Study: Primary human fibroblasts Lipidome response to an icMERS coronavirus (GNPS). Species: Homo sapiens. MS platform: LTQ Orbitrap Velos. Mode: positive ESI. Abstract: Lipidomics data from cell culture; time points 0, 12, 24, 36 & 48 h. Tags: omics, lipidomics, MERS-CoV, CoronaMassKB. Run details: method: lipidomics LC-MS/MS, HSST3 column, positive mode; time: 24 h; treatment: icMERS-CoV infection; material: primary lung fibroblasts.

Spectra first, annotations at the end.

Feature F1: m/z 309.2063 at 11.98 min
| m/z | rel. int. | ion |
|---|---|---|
| 115.0387 | 34 | C5H7O3+ loss of C13H22O |
| 165.0542 | 9 | C9H9O3+ loss of C9H20O |
| 175.1113 | 5 | C12H15O+ loss of C6H14O3 |
| 193.1217 | 11 | C12H17O2+ loss of C6H12O2 |
| 197.0803 | 5 | C10H13O4+ loss of C8H16 |
| 203.1061 | 5 |  |
| 221.1166 | 97 | C13H17O3+ loss of C5H12O |
| 251.2115 | 6 |  |
| 253.1427 | 100 | C14H21O4+ loss of C4H8 |
| 277.1790 | 8 | C17H25O3+ loss of CH4O |
| 309.2047 | 39 | C18H29O4+ (precursor) |
Feature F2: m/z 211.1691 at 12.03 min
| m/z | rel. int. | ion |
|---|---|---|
| 95.0490 | 3 | C6H7O+ loss of C7H16O |
| 95.0854 | 26 | C7H11+ loss of C6H12O2 |
| 97.1010 | 9 | C7H13+ loss of C6H10O2 |
| 99.0803 | 2 | C6H11O+ loss of C7H12O |
| 109.0646 | 12 | C7H9O+ loss of C6H14O |
| 109.1010 | 37 | C8H13+ loss of C5H10O2 |
| 111.1167 | 4 | C8H15+ loss of C5H8O2 |
| 113.0595 | 5 | C6H9O2+ loss of C7H14 |
| 123.0801 | 21 | C8H11O+ loss of C5H12O |
| 123.1165 | 21 | C9H15+ loss of C4H8O2 |
| 127.0750 | 33 | C7H11O2+ loss of C6H12 |
| 137.0957 | 11 | C9H13O+ loss of C4H10O |
| 137.1320 | 3 | C10H17+ loss of C3H6O2 |
| 141.0907 | 12 | C8H13O2+ loss of C5H10 |
| 151.1113 | 9 | C10H15O+ loss of C3H8O |
| 155.0851 | 2 |  |
| 155.1062 | 5 | C9H15O2+ loss of C4H8 |
| 165.1633 | 30 | C12H21+ loss of CH2O2 |
| 169.1007 | 3 |  |
| 193.1214 | 2 |  |
| 193.1579 | 5 | C13H21O+ loss of H2O |
| 211.1685 | 100 | C13H23O2+ (precursor) |
Feature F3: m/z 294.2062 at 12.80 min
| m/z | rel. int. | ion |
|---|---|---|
| 161.0956 | 15 | C11H13O+ loss of C6H15NO2 |
| 203.1058 | 43 |  |
| 221.1164 | 100 | C13H17O3+ loss of C4H11N |
Feature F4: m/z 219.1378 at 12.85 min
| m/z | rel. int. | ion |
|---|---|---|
| 95.0854 | 1 | C7H11+ loss of C7H8O2 |
| 97.0646 | 3 | C6H9O+ loss of C8H10O |
| 121.0280 | 1 | C7H5O2+ loss of C7H14 |
| 121.1010 | 1 | C9H13+ loss of C5H6O2 |
| 135.0801 | 3 | C9H11O+ loss of C5H8O |
| 135.1164 | 1 | C10H15+ loss of C4H4O2 |
| 145.0643 | 1 | C10H9O+ loss of C4H10O |
| 147.0801 | 1 | C10H11O+ loss of C4H8O |
| 149.0593 | 18 | C9H9O2+ loss of C5H10 |
| 149.0957 | 2 | C10H13O+ loss of C4H6O |
| 149.1321 | 1 | C11H17+ loss of C3H2O2 |
| 159.0799 | 1 | C11H11O+ loss of C3H8O |
| 163.0749 | 1 | C10H11O2+ loss of C4H8 |
| 163.1476 | 1 | C12H19+ loss of C2O2 |
| 173.0954 | 5 | C12H13O+ loss of C2H6O |
| 177.0903 | 3 | C11H13O2+ loss of C3H6 |
| 177.1266 | 1 | C12H17O+ loss of C2H2O |
| 191.1058 | 2 | C12H15O2+ loss of C2H4 |
| 191.1426 | 1 | C13H19O+ loss of CO |
| 201.0903 | 2 |  |
| 201.1267 | 9 | C14H17O+ loss of H2O |
| 219.1372 | 100 | C14H19O2+ (precursor) |
Feature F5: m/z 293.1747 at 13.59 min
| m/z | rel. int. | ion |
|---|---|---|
| 95.0854 | 4 | C7H11+ loss of C10H14O4 |
| 109.1009 | 30 | C8H13+ loss of C9H12O4 |
| 123.0801 | 4 | C8H11O+ loss of C9H14O3 |
| 123.1166 | 6 | C9H15+ loss of C8H10O4 |
| 127.1115 | 3 | C8H15O+ loss of C9H10O3 |
| 149.0593 | 78 | C9H9O2+ loss of C8H16O2 |
| 233.1529 | 18 | C15H21O2+ loss of C2H4O2 |
| 249.1832 | 4 | C16H25O2+ loss of CO2 |
| 249.2323 | 3 |  |
| 265.1787 | 9 | C16H25O3+ loss of CO |
| 275.1629 | 4 | C17H23O3+ loss of H2O |
| 275.1997 | 11 |  |
| 275.2350 | 4 |  |
| 293.1718 | 100 | C17H25O4+ (precursor) |
Feature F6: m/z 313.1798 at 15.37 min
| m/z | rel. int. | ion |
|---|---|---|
| 107.0490 | 33 | C7H7O+ |
| 135.0802 | 92 | C9H11O+ loss of C11H14O2 |
| 149.0594 | 6 | C9H9O2+ loss of C11H16O |
| 163.0750 | 14 | C10H11O2+ loss of C10H14O |
| 163.1113 | 50 | C11H15O+ loss of C9H10O2 |
| 191.1062 | 100 | C12H15O2+ loss of C8H10O |
Feature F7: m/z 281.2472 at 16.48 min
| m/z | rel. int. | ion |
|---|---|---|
| 95.0854 | 45 | C7H11+ loss of C11H22O2 |
| 97.1010 | 26 | C7H13+ loss of C11H20O2 |
| 107.0852 | 15 | C8H11+ loss of C10H22O2 |
| 109.1009 | 53 | C8H13+ loss of C10H20O2 |
| 111.1165 | 14 | C8H15+ loss of C10H18O2 |
| 121.1009 | 27 | C9H13+ loss of C9H20O2 |
| 123.1165 | 50 | C9H15+ loss of C9H18O2 |
| 133.1007 | 15 | C10H13+ loss of C8H20O2 |
| 135.1163 | 18 | C10H15+ loss of C8H18O2 |
| 137.0955 | 13 | C9H13O+ loss of C9H20O |
| 137.1320 | 25 | C10H17+ loss of C8H16O2 |
| 147.1163 | 13 | C11H15+ loss of C7H18O2 |
| 149.1319 | 20 | C11H17+ loss of C7H16O2 |
| 151.1111 | 13 | C10H15O+ loss of C8H18O |
| 151.1475 | 18 | C11H19+ loss of C7H14O2 |
| 161.1319 | 13 |  |
| 163.1477 | 13 | C12H19+ loss of C6H14O2 |
| 223.2047 | 34 |  |
| 239.2361 | 29 |  |
| 245.2254 | 28 | C18H29+ loss of 2 H2O |
| 263.2356 | 39 | C18H31O+ loss of H2O |
| 281.2438 | 100 | C18H33O2+ (precursor) |
Feature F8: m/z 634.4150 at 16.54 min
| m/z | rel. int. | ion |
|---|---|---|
| 103.0387 | 100 | C4H7O3+ |
| 121.0644 | 10 | C8H9O+ |
| 133.0855 | 7 | C6H13O3+ |
| 147.0647 | 12 | C6H11O4+ |
| 147.0799 | 6 | C10H11O+ |
| 165.0904 | 14 | C10H13O2+ |
| 209.1164 | 5 | C12H17O3+ |
| 233.1890 | 20 | C16H25O+ |
| 235.1167 | 7 | C10H19O6+ |
| 277.2154 | 34 | C18H29O2+ |
| 634.4140 | 4 | C32H60NO11+ (precursor) |
Feature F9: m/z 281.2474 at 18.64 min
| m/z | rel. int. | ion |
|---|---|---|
| 95.0853 | 14 | C7H11+ loss of C11H22O2 |
| 97.1009 | 5 | C7H13+ loss of C11H20O2 |
| 109.1010 | 16 | C8H13+ loss of C10H20O2 |
| 115.0387 | 6 |  |
| 121.1008 | 6 | C9H13+ loss of C9H20O2 |
| 123.1165 | 12 | C9H15+ loss of C9H18O2 |
| 135.1163 | 5 | C10H15+ loss of C8H18O2 |
| 137.0956 | 4 | C9H13O+ loss of C9H20O |
| 137.1322 | 7 | C10H17+ loss of C8H16O2 |
| 147.1163 | 3 | C11H15+ loss of C7H18O2 |
| 149.1320 | 5 | C11H17+ loss of C7H16O2 |
| 151.1475 | 5 | C11H19+ loss of C7H14O2 |
| 161.1319 | 4 |  |
| 163.1478 | 4 | C12H19+ loss of C6H14O2 |
| 193.1214 | 4 |  |
| 223.2049 | 6 | C15H27O+ loss of C3H6O |
| 235.2413 | 5 | C17H31+ loss of CH2O2 |
| 239.2365 | 6 | C16H31O+ loss of C2H2O |
| 245.2255 | 13 | C18H29+ loss of 2 H2O |
| 263.1988 | 4 |  |
| 263.2361 | 19 | C18H31O+ loss of H2O |
| 281.2460 | 100 | C18H33O2+ (precursor) |
Feature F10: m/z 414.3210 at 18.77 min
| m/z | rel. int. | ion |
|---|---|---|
| 103.0390 | 12 | C4H7O3+ |
| 103.0751 | 97 | C5H11O2+ |
| 109.1007 | 12 | C8H13+ |
| 111.0448 | 11 | C6H7O2+ |
| 121.0642 | 100 | C8H9O+ |
| 129.0533 | 11 | C6H9O3+ |
| 133.0855 | 35 |  |
| 135.0800 | 15 | C9H11O+ |
| 147.1008 | 25 | C7H15O3+ |
| 160.0955 | 22 | C7H14NO3+ |
| 165.0904 | 87 | C10H13O2+ |
| 209.1167 | 36 | C12H17O3+ |
| 246.1827 | 25 |  |
| 265.1776 | 14 |  |
| 271.1528 | 98 | C14H23O5+ loss of C9H21N |
| 277.2144 | 26 |  |
| 285.1686 | 63 | C15H25O5+ loss of C8H19N |
| 301.1450 | 11 |  |
| 325.2721 | 28 | C20H37O3+ loss of C3H7NO2 |
| 342.2413 | 41 |  |
| 344.9742 | 38 |  |
| 397.2711 | 13 |  |
Feature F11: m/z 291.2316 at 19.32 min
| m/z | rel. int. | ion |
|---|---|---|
| 95.0854 | 5 | C7H11+ loss of C12H20O2 |
| 109.1010 | 9 | C8H13+ loss of C11H18O2 |
| 121.1009 | 5 | C9H13+ loss of C10H18O2 |
| 123.1166 | 3 | C9H15+ loss of C10H16O2 |
| 127.1115 | 3 | C8H15O+ loss of C11H16O |
| 135.1165 | 4 | C10H15+ loss of C9H16O2 |
| 147.1165 | 18 | C11H15+ loss of C8H16O2 |
| 149.1320 | 4 | C11H17+ loss of C8H14O2 |
| 153.0907 | 3 | C9H13O2+ loss of C10H18 |
| 153.1269 | 4 | C10H17O+ loss of C9H14O |
| 159.1164 | 3 | C12H15+ loss of C7H16O2 |
| 163.1478 | 3 | C12H19+ loss of C7H12O2 |
| 167.1426 | 6 | C11H19O+ loss of C8H12O |
| 195.1374 | 8 | C12H19O2+ loss of C7H12 |
| 199.1475 | 4 |  |
| 215.1787 | 3 | C16H23+ loss of C3H8O2 |
| 231.2100 | 3 | C17H27+ loss of C2H4O2 |
| 245.2258 | 19 | C18H29+ loss of CH2O2 |
| 255.2102 | 17 | C19H27+ loss of 2 H2O |
| 273.2207 | 62 | C19H29O+ loss of H2O |
| 291.2311 | 100 | C19H31O2+ (precursor) |
Feature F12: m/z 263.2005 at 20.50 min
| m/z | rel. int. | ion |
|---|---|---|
| 97.1011 | 2 | C7H13+ loss of C10H14O2 |
| 107.0490 | 2 | C7H7O+ loss of C10H20O |
| 123.1167 | 11 | C9H15+ loss of C8H12O2 |
| 132.1381 | 16 |  |
| 133.0646 | 2 | C9H9O+ loss of C8H18O |
| 135.0802 | 22 | C9H11O+ loss of C8H16O |
| 147.0802 | 5 | C10H11O+ loss of C7H16O |
| 149.0958 | 19 | C10H13O+ loss of C7H14O |
| 151.0751 | 22 | C9H11O2+ loss of C8H16 |
| 161.0958 | 8 | C11H13O+ loss of C6H14O |
| 163.1114 | 3 | C11H15O+ loss of C6H12O |
| 165.0907 | 12 | C10H13O2+ loss of C7H14 |
| 175.1114 | 40 | C12H15O+ loss of C5H12O |
| 177.1270 | 3 | C12H17O+ loss of C5H10O |
| 179.1062 | 22 | C11H15O2+ loss of C6H12 |
| 189.1269 | 8 | C13H17O+ loss of C4H10O |
| 193.1219 | 2 | C12H17O2+ loss of C5H10 |
| 203.1426 | 2 | C14H19O+ loss of C3H8O |
| 207.1375 | 2 | C13H19O2+ loss of C4H8 |
| 245.1896 | 5 | C17H25O+ loss of H2O |
| 245.2259 | 2 |  |
| 263.2001 | 100 | C17H27O2+ (precursor) |

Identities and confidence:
F1 (309.2063): C18H29O4+; most likely C18H28O4 as [M+H]+. No structure assigned. Estimated probability 0.95.
F2 (211.1691): C13H23O2+; most likely C13H22O2 as [M+H]+. No structure assigned. Estimated probability 0.98.
Structure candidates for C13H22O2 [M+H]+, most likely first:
  2-heptyl-3,4-dimethyl-2H-furan-5-one, CCCCCCCC1OC(=O)C(C)=C1C (0.17)
  5-methyl-3-(5-methylheptyl)furan-2(5H)-one, CCC(C)CCCCC1=CC(C)OC1=O (0.04)
  3-nonylideneoxolan-2-one, CCCCCCCCC=C1CCOC1=O (0.03)
  something else (0.76)
F3 (294.2062): Composition C17H28NO3+; not identified further. Likely class: Benzene and substituted derivatives.
F4 (219.1378): Composition C14H19O2+; not identified further. Estimated probability 1.00.
F5 (293.1747): Composition C17H25O4+; not identified further. Estimated probability 1.00.
F6 (313.1798): Composition C20H25O3+; not identified further. Estimated probability 1.00.
F7 (281.2472): Level 3: C18H32O2 | [M+H]+ | FA 18:2 or isomer. Double-bond position and branching are not determined. Compound class: fatty acid.
F8 (634.4150): C32H60NO11+; most likely C32H56O11 as [M+NH4]+. No structure assigned.
Structure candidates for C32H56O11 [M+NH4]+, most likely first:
  CC(C)(C)CC(C)(C)c1ccc(OCCOCCOCCOCCOCCOCCOCCOCCOCC(=O)O)cc1 (in silico) (0.16)
  CCCCCCCCc1ccc(OCCOCCOCCOCCOCCOCCOCCOCCOCC(=O)O)cc1 (0.07)
  CCCCCCCCc1ccccc1OCCOCCOCCOCCOCCOCCOCCOCCOCC(=O)O (0.04)
  something else (0.73)
F9 (281.2474): Composition C18H33O2+; not identified further.
F10 (414.3210): Composition C23H44NO5+; not identified further. Estimated probability 0.93.
F11 (291.2316): C19H31O2+; most likely C19H30O2 as [M+H]+. No structure assigned. Estimated probability 0.98.
F12 (263.2005): Composition C17H27O2+; not identified further.
